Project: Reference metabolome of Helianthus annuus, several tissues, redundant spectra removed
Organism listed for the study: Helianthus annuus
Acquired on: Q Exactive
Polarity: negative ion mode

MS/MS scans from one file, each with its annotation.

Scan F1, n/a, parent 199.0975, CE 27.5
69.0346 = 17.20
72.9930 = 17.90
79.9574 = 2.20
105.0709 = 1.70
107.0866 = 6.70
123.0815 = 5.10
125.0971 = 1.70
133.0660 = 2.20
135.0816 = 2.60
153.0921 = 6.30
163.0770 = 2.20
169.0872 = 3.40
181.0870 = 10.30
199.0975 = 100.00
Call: Composition C10H15O4-; not identified further. (p = 1.00).
Annotated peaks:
69.0346 = C4H5O-
72.9930 = C2HO3-
105.0709 = C8H9- (C2H6O4 lost)
107.0866 = C8H11- (C2H4O4 lost)
123.0815 = C8H11O- (C2H4O3 lost)
125.0971 = C8H13O- (C2H2O3 lost)
133.0660 = C9H9O- (CH6O3 lost)
135.0816 = C9H11O- (CH2O2 + H2O lost)
153.0921 = C9H13O2- (CH2O2 lost)
163.0770 = C10H11O2- (2 H2O lost)
169.0872 = C9H13O3- (CH2O lost)
181.0870 = C10H13O3- (H2O lost)
199.0975 = C10H15O4- precursor

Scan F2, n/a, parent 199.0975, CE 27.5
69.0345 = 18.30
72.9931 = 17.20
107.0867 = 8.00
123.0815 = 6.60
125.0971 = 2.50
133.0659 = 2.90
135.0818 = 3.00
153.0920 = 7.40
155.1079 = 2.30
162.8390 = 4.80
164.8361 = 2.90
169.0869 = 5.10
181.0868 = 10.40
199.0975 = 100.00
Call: Composition C10H15O4-; not identified further. (p = 1.00).
Annotated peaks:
69.0345 = C4H5O-
72.9931 = C2HO3-
107.0867 = C8H11- (C2H4O4 lost)
123.0815 = C8H11O- (C2H4O3 lost)
125.0971 = C8H13O- (C2H2O3 lost)
133.0659 = C9H9O- (CH6O3 lost)
135.0818 = C9H11O- (CH2O2 + H2O lost)
153.0920 = C9H13O2- (CH2O2 lost)
155.1079 = C9H15O2- (CO2 lost)
169.0869 = C9H13O3- (CH2O lost)
181.0868 = C10H13O3- (H2O lost)
199.0975 = C10H15O4- precursor

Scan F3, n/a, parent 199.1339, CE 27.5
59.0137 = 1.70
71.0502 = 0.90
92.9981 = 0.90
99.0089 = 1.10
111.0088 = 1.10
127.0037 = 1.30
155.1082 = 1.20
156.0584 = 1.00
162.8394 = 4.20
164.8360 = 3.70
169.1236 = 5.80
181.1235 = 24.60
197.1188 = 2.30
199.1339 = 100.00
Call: Composition C11H19O3-; not identified further. (p = 1.00).
Annotated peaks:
59.0137 = C2H3O2-
99.0089 = C4H3O3-
155.1082 = C9H15O2- (C2H4O lost)
169.1236 = C10H17O2- (CH2O lost)
181.1235 = C11H17O2- (H2O lost)
199.1339 = C11H19O3- precursor

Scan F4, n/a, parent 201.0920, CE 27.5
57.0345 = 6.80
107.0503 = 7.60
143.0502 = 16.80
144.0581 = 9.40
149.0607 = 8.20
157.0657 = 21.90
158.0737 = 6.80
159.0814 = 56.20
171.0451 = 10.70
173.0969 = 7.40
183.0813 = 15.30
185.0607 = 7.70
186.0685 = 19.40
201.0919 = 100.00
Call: Composition C13H13O2-; not identified further. (p = 1.00).
Annotated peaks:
57.0345 = C3H5O-
107.0503 = C7H7O- (C6H6O lost)
143.0502 = C10H7O- (C3H6O lost)
144.0581 = C10H8O-•
149.0607 = C9H9O2- (C4H4 lost)
157.0657 = C11H9O- (C2H4O lost)
158.0737 = C11H10O-•
159.0814 = C11H11O- (C2H2O lost)
171.0451 = C11H7O2- (C2H6 lost)
173.0969 = C12H13O- (CO lost)
183.0813 = C13H11O- (H2O lost)
185.0607 = C12H9O2- (CH4 lost)
186.0685 = C12H10O2-•
201.0919 = C13H13O2- precursor

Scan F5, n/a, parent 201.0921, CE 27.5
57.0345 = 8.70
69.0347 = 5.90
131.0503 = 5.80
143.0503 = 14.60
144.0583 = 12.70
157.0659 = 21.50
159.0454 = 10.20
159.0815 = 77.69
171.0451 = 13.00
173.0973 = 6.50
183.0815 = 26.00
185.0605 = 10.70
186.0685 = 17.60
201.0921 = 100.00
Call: Composition C13H13O2-; not identified further. (p = 1.00).
Annotated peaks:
57.0345 = C3H5O-
69.0347 = C4H5O-
131.0503 = C9H7O- (C4H6O lost)
143.0503 = C10H7O- (C3H6O lost)
144.0583 = C10H8O-•
157.0659 = C11H9O- (C2H4O lost)
159.0454 = C10H7O2- (C3H6 lost)
159.0815 = C11H11O- (C2H2O lost)
171.0451 = C11H7O2- (C2H6 lost)
173.0973 = C12H13O- (CO lost)
183.0815 = C13H11O- (H2O lost)
185.0605 = C12H9O2- (CH4 lost)
186.0685 = C12H10O2-•
201.0921 = C13H13O2- precursor

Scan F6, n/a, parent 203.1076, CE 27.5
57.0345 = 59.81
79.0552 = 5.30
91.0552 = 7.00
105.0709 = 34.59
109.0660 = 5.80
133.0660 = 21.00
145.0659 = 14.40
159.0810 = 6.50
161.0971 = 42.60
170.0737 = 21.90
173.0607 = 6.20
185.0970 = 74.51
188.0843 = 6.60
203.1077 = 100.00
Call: Composition C13H15O2-; not identified further. (p = 1.00).
Annotated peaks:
57.0345 = C3H5O-
79.0552 = C6H7-
91.0552 = C7H7-
105.0709 = C8H9- (C5H6O2 lost)
109.0660 = C7H9O- (C6H6O lost)
133.0660 = C9H9O- (C4H6O lost)
145.0659 = C10H9O- (C3H6O lost)
161.0971 = C11H13O- (C2H2O lost)
170.0737 = C12H10O-•
173.0607 = C11H9O2- (C2H6 lost)
185.0970 = C13H13O- (H2O lost)
203.1077 = C13H15O2- precursor

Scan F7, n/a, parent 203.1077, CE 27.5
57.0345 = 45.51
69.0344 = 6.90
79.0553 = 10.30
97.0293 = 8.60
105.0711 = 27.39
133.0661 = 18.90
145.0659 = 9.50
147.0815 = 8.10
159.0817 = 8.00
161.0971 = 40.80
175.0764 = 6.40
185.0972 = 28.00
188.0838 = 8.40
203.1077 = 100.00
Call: Composition C13H15O2-; not identified further. (p = 1.00).
Annotated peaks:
57.0345 = C3H5O-
69.0344 = C4H5O-
79.0553 = C6H7-
97.0293 = C5H5O2-
105.0711 = C8H9- (C5H6O2 lost)
133.0661 = C9H9O- (C4H6O lost)
145.0659 = C10H9O- (C3H6O lost)
147.0815 = C10H11O- (C3H4O lost)
159.0817 = C11H11O- (C2H4O lost)
161.0971 = C11H13O- (C2H2O lost)
175.0764 = C11H11O2- (C2H4 lost)
185.0972 = C13H13O- (H2O lost)
203.1077 = C13H15O2- precursor

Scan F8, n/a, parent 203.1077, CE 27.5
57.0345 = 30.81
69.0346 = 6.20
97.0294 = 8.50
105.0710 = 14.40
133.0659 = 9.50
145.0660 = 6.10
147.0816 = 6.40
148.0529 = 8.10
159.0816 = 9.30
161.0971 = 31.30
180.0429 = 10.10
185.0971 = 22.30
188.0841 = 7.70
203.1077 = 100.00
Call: Composition C13H15O2-; not identified further. (p = 1.00).
Annotated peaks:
57.0345 = C3H5O-
69.0346 = C4H5O-
97.0294 = C5H5O2-
105.0710 = C8H9- (C5H6O2 lost)
133.0659 = C9H9O- (C4H6O lost)
145.0660 = C10H9O- (C3H6O lost)
147.0816 = C10H11O- (C3H4O lost)
148.0529 = C9H8O2-•
159.0816 = C11H11O- (C2H4O lost)
161.0971 = C11H13O- (C2H2O lost)
185.0971 = C13H13O- (H2O lost)
188.0841 = C12H12O2-•
203.1077 = C13H15O2- precursor
